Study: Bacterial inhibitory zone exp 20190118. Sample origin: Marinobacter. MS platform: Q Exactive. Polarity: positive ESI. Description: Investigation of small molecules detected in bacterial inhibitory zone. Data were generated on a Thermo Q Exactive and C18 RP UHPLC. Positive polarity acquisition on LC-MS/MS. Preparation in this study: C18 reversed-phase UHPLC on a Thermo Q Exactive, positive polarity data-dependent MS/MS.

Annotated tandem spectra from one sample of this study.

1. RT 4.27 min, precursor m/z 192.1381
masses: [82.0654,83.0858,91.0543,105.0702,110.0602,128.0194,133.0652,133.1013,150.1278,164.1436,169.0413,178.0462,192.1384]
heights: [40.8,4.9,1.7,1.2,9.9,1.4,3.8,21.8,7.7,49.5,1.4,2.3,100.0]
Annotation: Ion C12H18NO+, likely [M+H]+ of C12H17NO; structure open.
Ranked candidates for C12H17NO [M+H]+: 5-cyclohexyl-1-methylpyrrole-2-carbaldehyde, Cn1c(C=O)ccc1C1CCCCC1: 45% | 5-cyclohexyl-1-methylpyrrole-3-carbaldehyde, Cn1cc(C=O)cc1C1CCCCC1: 11% | something else: 44%
Fragment ions: 82.0654 = C5H8N+ | 83.0858 = C6H11+ | 110.0602 = C6H8NO+ (loss of C6H10) | 133.0652 = C9H9O+ (loss of C3H9N) | 133.1013 = C10H13+ (loss of C2H5NO) | 150.1278 = C10H16N+ (loss of C2H2O) | 164.1436 = C11H18N+ (loss of CO) | 192.1384 = C12H18NO+ (precursor)

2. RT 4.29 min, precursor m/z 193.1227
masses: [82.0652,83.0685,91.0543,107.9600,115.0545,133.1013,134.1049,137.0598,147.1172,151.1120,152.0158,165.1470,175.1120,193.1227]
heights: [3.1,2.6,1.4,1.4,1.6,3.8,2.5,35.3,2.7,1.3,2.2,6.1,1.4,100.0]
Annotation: Composition C12H17O2+; not identified further.
Fragment ions: 91.0543 = C7H7+ | 115.0545 = C9H7+ (loss of C3H10O2) | 133.1013 = C10H13+ (loss of C2H4O2) | 137.0598 = C8H9O2+ (loss of C4H8) | 147.1172 = C11H15+ (loss of CH2O2) | 193.1227 = C12H17O2+ (precursor)

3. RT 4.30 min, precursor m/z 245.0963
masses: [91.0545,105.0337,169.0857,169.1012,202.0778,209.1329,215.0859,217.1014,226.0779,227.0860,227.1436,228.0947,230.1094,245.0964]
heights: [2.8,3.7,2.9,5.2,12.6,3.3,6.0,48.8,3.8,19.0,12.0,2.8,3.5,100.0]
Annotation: Composition C18H13O+; not identified further.
Fragment ions: 91.0545 = C7H7+ | 105.0337 = C7H5O+ | 215.0859 = C17H11+ (loss of CH2O) | 217.1014 = C17H13+ (loss of CO) | 227.0860 = C18H11+ (loss of H2O) | 245.0964 = C18H13O+ (precursor)

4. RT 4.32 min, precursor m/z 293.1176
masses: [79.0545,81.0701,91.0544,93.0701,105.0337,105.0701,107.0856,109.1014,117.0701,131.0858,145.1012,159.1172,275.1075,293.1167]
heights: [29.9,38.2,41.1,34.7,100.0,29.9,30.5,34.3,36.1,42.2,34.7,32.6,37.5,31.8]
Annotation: Ion formula probably C19H17O3+.
Fragment ions: 79.0545 = C6H7+ | 81.0701 = C6H9+ | 91.0544 = C7H7+ | 93.0701 = C7H9+ | 105.0337 = C7H5O+ | 105.0701 = C8H9+ | 107.0856 = C8H11+ | 117.0701 = C9H9+ | 131.0858 = C10H11+ | 145.1012 = C11H13+ | 275.1075 = C19H15O2+ (loss of H2O) | 293.1167 = C19H17O3+ (precursor)

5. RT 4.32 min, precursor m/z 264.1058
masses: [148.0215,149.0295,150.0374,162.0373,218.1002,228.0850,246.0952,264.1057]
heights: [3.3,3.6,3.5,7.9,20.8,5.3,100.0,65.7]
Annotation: Ion C14H18NO2S+, likely [M+H]+ of C14H17NO2S; structure open. Class: Benzothiazoles.
Ranked candidates for C14H17NO2S [M+H]+: 7-(1,3-benzothiazol-2-yl)heptanoic acid, O=C(O)CCCCCCc1nc2ccccc2s1 (in silico): 22% | something else: 78%
Fragment ions: 162.0373 = C9H8NS+ | 218.1002 = C13H16NS+ (loss of CH2O2) | 228.0850 = C14H14NS+ (loss of 2 H2O) | 246.0952 = C14H16NOS+ (loss of H2O) | 264.1057 = C14H18NO2S+ (precursor)

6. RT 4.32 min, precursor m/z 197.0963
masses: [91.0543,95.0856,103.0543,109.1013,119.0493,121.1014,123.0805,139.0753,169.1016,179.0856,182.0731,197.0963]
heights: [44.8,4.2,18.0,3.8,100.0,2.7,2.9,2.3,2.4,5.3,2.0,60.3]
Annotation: Composition C14H13O+; not identified further.
Fragment ions: 91.0543 = C7H7+ | 103.0543 = C8H7+ (loss of C6H6O) | 119.0493 = C8H7O+ (loss of C6H6) | 179.0856 = C14H11+ (loss of H2O) | 197.0963 = C14H13O+ (precursor)

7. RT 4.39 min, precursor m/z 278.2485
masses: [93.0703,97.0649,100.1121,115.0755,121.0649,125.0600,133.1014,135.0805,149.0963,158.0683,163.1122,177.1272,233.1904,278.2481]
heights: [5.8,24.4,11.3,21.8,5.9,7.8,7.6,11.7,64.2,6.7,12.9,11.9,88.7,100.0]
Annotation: Composition C18H32NO+; not identified further.
Fragment ions: 93.0703 = C7H9+ | 97.0649 = C6H9O+ | 100.1121 = C6H14N+ | 121.0649 = C8H9O+ | 133.1014 = C10H13+ | 135.0805 = C9H11O+ | 149.0963 = C10H13O+ | 163.1122 = C11H15O+ | 177.1272 = C12H17O+ | 233.1904 = C16H25O+ (loss of C2H7N) | 278.2481 = C18H32NO+ (precursor)

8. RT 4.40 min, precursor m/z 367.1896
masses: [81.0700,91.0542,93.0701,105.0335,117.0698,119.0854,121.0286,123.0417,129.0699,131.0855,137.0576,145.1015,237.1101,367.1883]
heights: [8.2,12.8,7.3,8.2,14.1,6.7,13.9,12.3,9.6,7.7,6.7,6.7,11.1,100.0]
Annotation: Composition C21H28NaO4+; not identified further. Another ion of the same compound would help confirm this.
Fragment ions: 81.0700 = C6H9+ | 91.0542 = C7H7+ | 93.0701 = C7H9+ | 105.0335 = C7H5O+ | 117.0698 = C9H9+ | 119.0854 = C9H11+ | 121.0286 = C7H5O2+ | 123.0417 = C5H8NaO2+ | 129.0699 = C10H9+ | 131.0855 = C10H11+ | 137.0576 = C6H10NaO2+ | 145.1015 = C11H13+ | 367.1883 = C21H28NaO4+ (precursor)

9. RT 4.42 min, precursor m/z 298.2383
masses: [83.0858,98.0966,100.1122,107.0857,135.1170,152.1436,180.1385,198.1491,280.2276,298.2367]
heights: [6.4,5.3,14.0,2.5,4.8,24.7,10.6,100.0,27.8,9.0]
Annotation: Composition C17H32NO3+; not identified further. Class: Fatty Acyls.
Fragment ions: 83.0858 = C6H11+ | 98.0966 = C6H12N+ | 100.1122 = C6H14N+ | 135.1170 = C10H15+ | 152.1436 = C10H18N+ | 180.1385 = C11H18NO+ | 198.1491 = C11H20NO2+ | 280.2276 = C17H30NO2+ (loss of H2O) | 298.2367 = C17H32NO3+ (precursor)

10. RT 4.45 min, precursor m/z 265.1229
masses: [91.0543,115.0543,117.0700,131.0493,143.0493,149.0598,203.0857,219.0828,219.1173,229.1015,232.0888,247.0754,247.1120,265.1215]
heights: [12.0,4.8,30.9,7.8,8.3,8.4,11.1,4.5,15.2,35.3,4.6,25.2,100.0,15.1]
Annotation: Composition C18H17O2+; not identified further.
Fragment ions: 91.0543 = C7H7+ | 115.0543 = C9H7+ | 117.0700 = C9H9+ | 131.0493 = C9H7O+ | 143.0493 = C10H7O+ | 149.0598 = C9H9O2+ | 203.0857 = C16H11+ (loss of C2H6O2) | 219.1173 = C17H15+ (loss of CH2O2) | 229.1015 = C18H13+ (loss of 2 H2O) | 247.1120 = C18H15O+ (loss of H2O) | 265.1215 = C18H17O2+ (precursor)

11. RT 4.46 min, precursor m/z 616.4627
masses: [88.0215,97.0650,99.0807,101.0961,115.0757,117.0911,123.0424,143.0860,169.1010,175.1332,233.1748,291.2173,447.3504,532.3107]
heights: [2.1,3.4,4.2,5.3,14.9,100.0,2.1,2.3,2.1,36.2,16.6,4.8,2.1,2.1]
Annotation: PPG (10), CC(O)COC(C)COC(C)COC(C)COC(C)COC(C)COC(C)COC(C)COC(C)COC(C)CO or a close isomer (C30H62O11, [M+NH4]+). Class: Organooxygen compounds.
Ranked candidates for C30H62O11 [M+NH4]+: PPG (10), CC(O)COC(C)COC(C)COC(C)COC(C)COC(C)COC(C)COC(C)COC(C)COC(C)CO: 47% | CC(O)COC(C)COC(C)COC(C)COC(C)COCC(C)OCC(C)OCC(C)OCC(C)OCC(C)O: 10% | something else: 43%
Fragment ions: 99.0807 = C6H11O+ | 101.0961 = C6H13O+ | 115.0757 = C6H11O2+ | 117.0911 = C6H13O2+ | 175.1332 = C9H19O3+ | 233.1748 = C12H25O4+ | 291.2173 = C15H31O5+

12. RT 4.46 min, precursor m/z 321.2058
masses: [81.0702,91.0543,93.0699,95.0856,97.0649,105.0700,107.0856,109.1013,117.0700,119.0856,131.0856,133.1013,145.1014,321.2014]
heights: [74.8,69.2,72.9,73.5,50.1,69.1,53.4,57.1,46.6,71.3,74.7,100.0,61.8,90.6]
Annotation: Formula C19H28O4, ion [M+H]+. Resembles 3-HYDROXY-4-(SUCCIN-2-YL)-CARYOLANE delta-LACTONE (CC12CCC3C(CC3(C)C)C3(C1)OC(=O)CC(C(=O)O)C3CC2) but not peak for peak; possibly an isomer. Belongs to Lactones.
Fragment ions: 81.0702 = C6H9+ | 91.0543 = C7H7+ | 93.0699 = C7H9+ | 95.0856 = C7H11+ | 105.0700 = C8H9+ | 107.0856 = C8H11+ | 109.1013 = C8H13+ | 117.0700 = C9H9+ | 119.0856 = C9H11+ | 131.0856 = C10H11+ | 133.1013 = C10H13+ | 145.1014 = C11H13+

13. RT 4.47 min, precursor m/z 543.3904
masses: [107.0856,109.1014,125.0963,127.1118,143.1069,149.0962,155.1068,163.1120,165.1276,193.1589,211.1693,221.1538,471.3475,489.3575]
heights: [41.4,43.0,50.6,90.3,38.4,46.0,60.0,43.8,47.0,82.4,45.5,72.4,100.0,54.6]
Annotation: Ion C30H55O8+, likely [M+H]+ of C30H54O8; structure open. Class: Prenol lipids.
Fragment ions: 107.0856 = C8H11+ | 109.1014 = C8H13+ | 125.0963 = C8H13O+ | 127.1118 = C8H15O+ | 143.1069 = C8H15O2+ | 149.0962 = C10H13O+ | 155.1068 = C9H15O2+ | 163.1120 = C11H15O+ | 165.1276 = C11H17O+ | 193.1589 = C13H21O+ | 211.1693 = C13H23O2+ | 221.1538 = C14H21O2+ | 471.3475 = C30H47O4+ (loss of H8O4) | 489.3575 = C30H49O5+ (loss of 3 H2O)

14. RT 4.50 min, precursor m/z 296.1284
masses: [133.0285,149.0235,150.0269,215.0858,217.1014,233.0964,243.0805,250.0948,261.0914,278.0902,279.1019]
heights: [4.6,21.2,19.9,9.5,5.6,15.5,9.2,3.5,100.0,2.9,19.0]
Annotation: Composition C18H18NO3+; not identified further.
Fragment ions: 133.0285 = C8H5O2+ | 149.0235 = C8H5O3+ | 215.0858 = C17H11+ (loss of CH7NO3) | 217.1014 = C17H13+ (loss of CH5NO3) | 233.0964 = C17H13O+ (loss of CH5NO2) | 243.0805 = C18H11O+ (loss of 2 H2O + NH3) | 261.0914 = C18H13O2+ (loss of H2O + NH3) | 279.1019 = C18H15O3+ (loss of NH3)

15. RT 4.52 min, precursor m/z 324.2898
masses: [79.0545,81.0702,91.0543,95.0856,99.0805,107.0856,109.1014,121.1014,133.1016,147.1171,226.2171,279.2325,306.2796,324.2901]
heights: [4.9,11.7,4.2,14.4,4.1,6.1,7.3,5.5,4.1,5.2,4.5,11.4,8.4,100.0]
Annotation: Ion C20H38NO2+, likely [M+H]+ of C20H37NO2; structure open.
Fragment ions: 79.0545 = C6H7+ | 81.0702 = C6H9+ | 91.0543 = C7H7+ | 95.0856 = C7H11+ | 99.0805 = C6H11O+ | 107.0856 = C8H11+ | 109.1014 = C8H13+ | 121.1014 = C9H13+ | 133.1016 = C10H13+ | 147.1171 = C11H15+ | 226.2171 = C14H28NO+ (loss of C6H10O) | 279.2325 = C18H31O2+ (loss of C2H7N) | 306.2796 = C20H36NO+ (loss of H2O) | 324.2901 = C20H38NO2+ (precursor)

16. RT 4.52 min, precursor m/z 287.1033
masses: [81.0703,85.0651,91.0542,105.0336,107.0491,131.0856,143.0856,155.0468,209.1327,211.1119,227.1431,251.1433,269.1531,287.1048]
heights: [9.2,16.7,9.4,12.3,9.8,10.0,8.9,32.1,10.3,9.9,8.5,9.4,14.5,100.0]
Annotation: Composition C18H16NaO2+; not identified further. Another ion of the same compound would help confirm this.
Fragment ions: 81.0703 = C6H9+ | 85.0651 = C5H9O+ | 91.0542 = C7H7+ | 105.0336 = C7H5O+ | 107.0491 = C7H7O+ | 131.0856 = C10H11+ | 143.0856 = C11H11+ | 155.0468 = C9H8NaO+ | 211.1119 = C15H15O+ (loss of C3HNaO) | 287.1048 = C18H16NaO2+ (precursor)

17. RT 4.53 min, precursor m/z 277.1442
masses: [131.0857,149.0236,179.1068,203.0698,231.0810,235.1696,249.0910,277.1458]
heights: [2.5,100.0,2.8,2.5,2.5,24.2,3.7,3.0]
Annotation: Composition C16H21O4+; not identified further. Class: Benzene and substituted derivatives.
Fragment ions: 149.0236 = C8H5O3+ | 277.1458 = C16H21O4+ (precursor)

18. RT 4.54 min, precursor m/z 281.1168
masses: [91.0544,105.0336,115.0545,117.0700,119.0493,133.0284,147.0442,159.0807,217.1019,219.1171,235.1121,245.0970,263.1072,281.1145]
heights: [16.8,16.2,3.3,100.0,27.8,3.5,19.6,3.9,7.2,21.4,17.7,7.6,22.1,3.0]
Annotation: Composition C18H17O3+; not identified further.
Fragment ions: 91.0544 = C7H7+ | 105.0336 = C7H5O+ | 117.0700 = C9H9+ | 119.0493 = C8H7O+ | 147.0442 = C9H7O2+ | 217.1019 = C17H13+ (loss of CH2O2 + H2O) | 219.1171 = C17H15+ (loss of CH2O3) | 235.1121 = C17H15O+ (loss of CH2O2) | 245.0970 = C18H13O+ (loss of 2 H2O) | 263.1072 = C18H15O2+ (loss of H2O) | 281.1145 = C18H17O3+ (precursor)

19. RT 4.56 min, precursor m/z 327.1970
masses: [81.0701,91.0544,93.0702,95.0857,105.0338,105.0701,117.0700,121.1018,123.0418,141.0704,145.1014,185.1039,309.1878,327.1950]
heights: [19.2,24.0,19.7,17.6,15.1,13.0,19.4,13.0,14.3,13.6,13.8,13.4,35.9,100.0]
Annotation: Ion formula probably C21H27O3+.
Fragment ions: 81.0701 = C6H9+ | 91.0544 = C7H7+ | 93.0702 = C7H9+ | 95.0857 = C7H11+ | 105.0338 = C7H5O+ | 105.0701 = C8H9+ | 117.0700 = C9H9+ | 121.1018 = C9H13+ | 141.0704 = C11H9+ | 145.1014 = C11H13+ | 309.1878 = C21H25O2+ (loss of H2O) | 327.1950 = C21H27O3+ (precursor)

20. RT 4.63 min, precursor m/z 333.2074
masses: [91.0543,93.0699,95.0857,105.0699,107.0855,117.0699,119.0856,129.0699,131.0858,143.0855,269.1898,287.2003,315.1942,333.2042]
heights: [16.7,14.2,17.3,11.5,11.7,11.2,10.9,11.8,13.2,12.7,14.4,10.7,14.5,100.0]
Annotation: Level 3: related to the [M+H-H2O]+ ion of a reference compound, CC1(C(=O)O)CCCC2(C)C1CCC13CC(CCC21)C1(CO)OC31, with +O (+15.9949 Da). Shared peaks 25, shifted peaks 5. Ion formula C20H29O4+. The link is tentative.
Fragment ions: 91.0543 = C7H7+ | 93.0699 = C7H9+ | 95.0857 = C7H11+ | 105.0699 = C8H9+ | 107.0855 = C8H11+ | 117.0699 = C9H9+ | 119.0856 = C9H11+ | 129.0699 = C10H9+ | 131.0858 = C10H11+ | 143.0855 = C11H11+ | 269.1898 = C19H25O+ (loss of CH2O2 + H2O) | 287.2003 = C19H27O2+ (loss of CH2O2) | 315.1942 = C20H27O3+ (loss of H2O) | 333.2042 = C20H29O4+ (precursor)

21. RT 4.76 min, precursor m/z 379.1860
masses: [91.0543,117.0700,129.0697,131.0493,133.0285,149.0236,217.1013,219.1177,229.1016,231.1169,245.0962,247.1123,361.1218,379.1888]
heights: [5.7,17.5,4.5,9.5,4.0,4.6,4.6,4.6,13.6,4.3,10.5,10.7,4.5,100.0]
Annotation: Ion C22H28NaO4+, likely [M+Na]+ of C22H28O4; structure open.
Fragment ions: 91.0543 = C7H7+ | 117.0700 = C9H9+ | 129.0697 = C10H9+ | 131.0493 = C9H7O+ | 133.0285 = C8H5O2+ | 149.0236 = C8H5O3+ | 219.1177 = C17H15+ | 379.1888 = C22H28NaO4+ (precursor)

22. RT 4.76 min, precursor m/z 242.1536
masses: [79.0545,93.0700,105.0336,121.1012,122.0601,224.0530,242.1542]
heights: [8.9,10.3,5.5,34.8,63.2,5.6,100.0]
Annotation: Composition C16H20NO+; not identified further. Class: Benzene and substituted derivatives.
Fragment ions: 79.0545 = C6H7+ | 93.0700 = C7H9+ | 105.0336 = C7H5O+ | 121.1012 = C9H13+ | 122.0601 = C7H8NO+ | 242.1542 = C16H20NO+ (precursor)

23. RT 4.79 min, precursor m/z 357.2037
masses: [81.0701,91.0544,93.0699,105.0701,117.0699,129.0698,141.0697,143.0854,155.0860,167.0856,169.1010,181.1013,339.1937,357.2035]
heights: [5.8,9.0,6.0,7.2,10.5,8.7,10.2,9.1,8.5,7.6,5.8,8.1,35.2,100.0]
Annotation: Ion formula probably C22H29O4+.
Fragment ions: 81.0701 = C6H9+ | 91.0544 = C7H7+ | 93.0699 = C7H9+ | 105.0701 = C8H9+ | 117.0699 = C9H9+ | 129.0698 = C10H9+ | 141.0697 = C11H9+ | 143.0854 = C11H11+ | 155.0860 = C12H11+ | 167.0856 = C13H11+ | 169.1010 = C13H13+ | 181.1013 = C14H13+ | 339.1937 = C22H27O3+ (loss of H2O) | 357.2035 = C22H29O4+ (precursor)

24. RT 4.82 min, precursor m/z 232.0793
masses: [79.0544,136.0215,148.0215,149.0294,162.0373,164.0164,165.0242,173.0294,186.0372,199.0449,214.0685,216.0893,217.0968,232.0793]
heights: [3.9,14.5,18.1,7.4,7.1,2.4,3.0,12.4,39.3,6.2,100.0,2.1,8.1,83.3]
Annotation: Composition C13H14NOS+; not identified further. Class: Benzothiazoles.
Fragment ions: 136.0215 = C7H6NS+ (loss of C6H8O) | 148.0215 = C8H6NS+ (loss of C5H8O) | 162.0373 = C9H8NS+ (loss of C4H6O) | 186.0372 = C11H8NS+ (loss of C2H6O) | 214.0685 = C13H12NS+ (loss of H2O) | 232.0793 = C13H14NOS+ (precursor)

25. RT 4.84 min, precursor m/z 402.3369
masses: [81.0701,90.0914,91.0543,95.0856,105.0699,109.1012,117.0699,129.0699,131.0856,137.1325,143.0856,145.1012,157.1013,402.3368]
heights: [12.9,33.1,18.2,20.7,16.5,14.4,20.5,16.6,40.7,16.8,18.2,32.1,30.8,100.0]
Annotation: Ion C26H44NO2+, likely [M+H]+ of C26H43NO2; structure open.
Fragment ions: 81.0701 = C6H9+ | 90.0914 = C4H12NO+ | 91.0543 = C7H7+ | 95.0856 = C7H11+ | 105.0699 = C8H9+ | 109.1012 = C8H13+ | 117.0699 = C9H9+ | 129.0699 = C10H9+ | 131.0856 = C10H11+ | 137.1325 = C10H17+ | 143.0856 = C11H11+ | 145.1012 = C11H13+ | 157.1013 = C12H13+ | 402.3368 = C26H44NO2+ (precursor)

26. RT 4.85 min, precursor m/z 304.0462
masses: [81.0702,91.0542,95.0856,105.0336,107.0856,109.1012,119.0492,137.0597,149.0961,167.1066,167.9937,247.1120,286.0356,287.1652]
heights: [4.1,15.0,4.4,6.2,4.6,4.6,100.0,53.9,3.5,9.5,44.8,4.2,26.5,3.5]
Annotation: Ion C15H14NO2S2+, likely [M+H]+ of C15H13NO2S2; structure open.
Fragment ions: 81.0702 = C6H9+ | 91.0542 = C7H7+ | 105.0336 = C7H5O+ | 119.0492 = C8H7O+ | 137.0597 = C8H9O2+ | 167.9937 = C7H6NS2+ | 286.0356 = C15H12NOS2+ (loss of H2O)

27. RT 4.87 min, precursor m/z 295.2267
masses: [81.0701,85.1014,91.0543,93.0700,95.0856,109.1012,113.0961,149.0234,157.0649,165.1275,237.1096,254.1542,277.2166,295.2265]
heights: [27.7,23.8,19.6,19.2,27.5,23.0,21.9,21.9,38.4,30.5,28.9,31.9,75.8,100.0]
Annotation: Composition C18H31O3+; not identified further.
Fragment ions: 81.0701 = C6H9+ | 85.1014 = C6H13+ | 91.0543 = C7H7+ | 93.0700 = C7H9+ | 95.0856 = C7H11+ | 109.1012 = C8H13+ | 113.0961 = C7H13O+ | 165.1275 = C11H17O+ | 277.2166 = C18H29O2+ (loss of H2O) | 295.2265 = C18H31O3+ (precursor)

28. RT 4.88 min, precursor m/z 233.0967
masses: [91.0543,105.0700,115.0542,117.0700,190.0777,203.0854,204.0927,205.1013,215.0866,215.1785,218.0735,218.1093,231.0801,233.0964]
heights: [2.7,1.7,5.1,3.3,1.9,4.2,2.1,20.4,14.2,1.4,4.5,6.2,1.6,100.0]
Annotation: Composition C17H13O+; not identified further.
Fragment ions: 91.0543 = C7H7+ | 115.0542 = C9H7+ | 117.0700 = C9H9+ | 203.0854 = C16H11+ (loss of CH2O) | 205.1013 = C16H13+ (loss of CO) | 215.0866 = C17H11+ (loss of H2O) | 233.0964 = C17H13O+ (precursor)

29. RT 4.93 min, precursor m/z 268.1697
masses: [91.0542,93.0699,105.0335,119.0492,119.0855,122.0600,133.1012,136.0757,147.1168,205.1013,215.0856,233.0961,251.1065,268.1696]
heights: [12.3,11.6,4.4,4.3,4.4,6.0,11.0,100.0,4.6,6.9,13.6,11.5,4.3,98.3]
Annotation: Ion C18H22NO+, likely [M+H]+ of C18H21NO; structure open. Class: Benzene and substituted derivatives.
Fragment ions: 91.0542 = C7H7+ | 93.0699 = C7H9+ | 105.0335 = C7H5O+ | 119.0492 = C8H7O+ | 119.0855 = C9H11+ | 122.0600 = C7H8NO+ | 133.1012 = C10H13+ | 136.0757 = C8H10NO+ | 147.1168 = C11H15+ | 205.1013 = C16H13+ (loss of C2H9NO) | 268.1696 = C18H22NO+ (precursor)

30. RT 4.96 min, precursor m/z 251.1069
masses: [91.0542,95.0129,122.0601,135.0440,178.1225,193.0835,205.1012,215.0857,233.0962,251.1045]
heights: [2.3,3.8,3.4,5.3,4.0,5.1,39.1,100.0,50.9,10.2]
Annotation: Composition C17H15O2+; not identified further.
Fragment ions: 135.0440 = C8H7O2+ | 205.1012 = C16H13+ (loss of CH2O2) | 215.0857 = C17H11+ (loss of 2 H2O) | 233.0962 = C17H13O+ (loss of H2O) | 251.1045 = C17H15O2+ (precursor)
